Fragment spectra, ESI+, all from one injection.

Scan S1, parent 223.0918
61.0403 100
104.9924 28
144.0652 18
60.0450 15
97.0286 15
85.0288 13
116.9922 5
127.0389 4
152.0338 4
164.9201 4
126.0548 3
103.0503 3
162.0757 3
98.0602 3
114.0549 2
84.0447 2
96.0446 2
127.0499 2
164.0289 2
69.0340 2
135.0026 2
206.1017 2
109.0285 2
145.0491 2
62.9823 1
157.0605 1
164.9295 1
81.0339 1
C7H15N2O6+; most likely C7H14N2O6 as [M+H]+. No structure assigned. tR 17 s.
Possible structures for C7H14N2O6 [M+H]+ (probability): NC(=O)NC1OC(CO)C(O)C(O)C1O (49%); not listed (51%)
Fragment ions: 144.0652: C6H10NO3+ (CH5NO3 lost); 116.9922: C2HN2O4+ (C5H14O2 lost); 97.0286: C5H5O2+ (C2H10N2O4 lost); 85.0288: C4H5O2+ (C3H10N2O4 lost); 60.0450: C2H6NO+ (C5H9NO5 lost)

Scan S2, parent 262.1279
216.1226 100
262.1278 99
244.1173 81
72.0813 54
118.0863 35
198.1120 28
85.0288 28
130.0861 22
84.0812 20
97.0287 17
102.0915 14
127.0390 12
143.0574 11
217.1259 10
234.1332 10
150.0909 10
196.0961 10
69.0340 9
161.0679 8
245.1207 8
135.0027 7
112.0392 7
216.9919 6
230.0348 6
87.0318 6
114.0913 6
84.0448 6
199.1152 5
Composition C11H20NO6+; not identified further. tR 19 s.
Possible structures for C11H21NO7 [M+H-H2O]+ (probability): N-(1-Deoxy-1-fructosyl)valine, CC(C)C(NCC1(O)OC(CO)C(O)C1O)C(=O)O (15%); CC(C)C(NCC(=O)C(O)C(O)C(O)CO)C(=O)O (10%); N-(1-deoxy-fructopyranos-1-yl)-valine betaine, CC(C)C(NCC1(O)OCC(O)C(O)C1O)C(=O)O (4%); not listed (71%)
Fragment ions: 262.1278: C11H20NO6+ (precursor); 244.1173: C11H18NO5+ (H2O lost); 234.1332: C10H20NO5+ (CO lost); 216.1226: C10H18NO4+ (CH2O2 lost); 198.1120: C10H16NO3+ (CH2O2 + H2O lost); 196.0961: C10H14NO3+ (CH6O3 lost); 150.0909: C9H12NO+ (C2H8O5 lost); 130.0861: C6H12NO2+ (C5H8O4 lost); 127.0390: C6H7O3+ (C5H13NO3 lost); 118.0863: C5H12NO2+ (C6H8O4 lost); 114.0913: C6H12NO+ (C5H8O5 lost); 112.0392: C5H6NO2+ (C6H14O4 lost); 102.0915: C5H12NO+ (C6H8O5 lost); 97.0287: C5H5O2+ (C6H15NO4 lost); 85.0288: C4H5O2+ (C7H15NO4 lost); 84.0812: C5H10N+ (C6H10O6 lost); 84.0448: C4H6NO+ (C7H14O5 lost); 72.0813: C4H10N+ (C7H10O6 lost); 69.0340: C4H5O+ (C7H15NO5 lost)

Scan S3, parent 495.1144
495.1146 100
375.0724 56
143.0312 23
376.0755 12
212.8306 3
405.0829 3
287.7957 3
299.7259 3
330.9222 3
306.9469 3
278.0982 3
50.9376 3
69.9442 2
C18H24N4NaO9S+; most likely C18H24N4O9S as [M+Na]+. No structure assigned. This ion alone may not settle the call. tR 165 s.
Fragment ions: 495.1146: C18H24N4NaO9S+ (precursor); 405.0829: C15H18N4NaO6S+ (C3H6O3 lost); 278.0982: C9H16N3O7+; 143.0312: C4H8NaO4+

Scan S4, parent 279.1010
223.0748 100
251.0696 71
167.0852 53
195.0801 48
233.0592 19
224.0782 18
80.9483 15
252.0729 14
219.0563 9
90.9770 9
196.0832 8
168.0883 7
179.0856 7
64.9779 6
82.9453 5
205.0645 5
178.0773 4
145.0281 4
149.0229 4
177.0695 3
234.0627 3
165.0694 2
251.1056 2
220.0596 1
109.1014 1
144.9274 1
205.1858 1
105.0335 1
C18H15O3+; most likely C18H14O3 as [M+H]+. No structure assigned. tR 321 s.
Possible structures for C18H14O3 [M+H]+ (probability): 2-ethoxy-3-phenylnaphthalene-1,4-dione, CCOC1=C(c2ccccc2)C(=O)c2ccccc2C1=O (34%); 2-ethoxy-6-phenylnaphthalene-1,4-dione, CCOC1=CC(=O)c2cc(-c3ccccc3)ccc2C1=O (12%); 2-(4-ethoxyphenyl)naphthalene-1,4-dione, CCOc1ccc(C2=CC(=O)c3ccccc3C2=O)cc1 (5%); 2-ethoxy-5-phenylnaphthalene-1,4-dione, CCOC1=CC(=O)c2c(cccc2-c2ccccc2)C1=O (3%); not listed (46%)
Fragment ions: 251.0696: C16H11O3+ (C2H4 lost); 233.0592: C16H9O2+ (C2H6O lost); 223.0748: C15H11O2+ (C3H4O lost); 205.0645: C15H9O+ (C3H6O2 lost); 195.0801: C14H11O+ (C4H4O2 lost); 179.0856: C14H11+ (C4H4O3 lost); 167.0852: C13H11+ (C5H4O3 lost); 145.0281: C9H5O2+ (C9H10O lost)

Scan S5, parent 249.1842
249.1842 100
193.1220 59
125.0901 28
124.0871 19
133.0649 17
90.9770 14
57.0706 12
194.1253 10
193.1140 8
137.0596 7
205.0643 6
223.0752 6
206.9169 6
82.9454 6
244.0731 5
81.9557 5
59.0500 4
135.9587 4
C16H25O2+; most likely C16H24O2 as [M+H]+. No structure assigned. tR 324 s.
Possible structures for C16H24O2 [M+H]+ (probability): 3',5'-Bis(tert-butyl)-4'-hydroxyacetophenone, CC(=O)c1cc(C(C)(C)C)c(O)c(C(C)(C)C)c1 (36%); not listed (64%)
Fragment ions: 249.1842: C16H25O2+ (precursor); 193.1220: C12H17O2+ (C4H8 lost); 137.0596: C8H9O2+ (C8H16 lost); 133.0649: C9H9O+ (C7H16O lost); 59.0500: C3H7O+ (C13H18O lost); 57.0706: C4H9+ (C12H16O2 lost)

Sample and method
Species: Homo sapiens
Mass spectrometer: Q Exactive
Material: blood plasma
Data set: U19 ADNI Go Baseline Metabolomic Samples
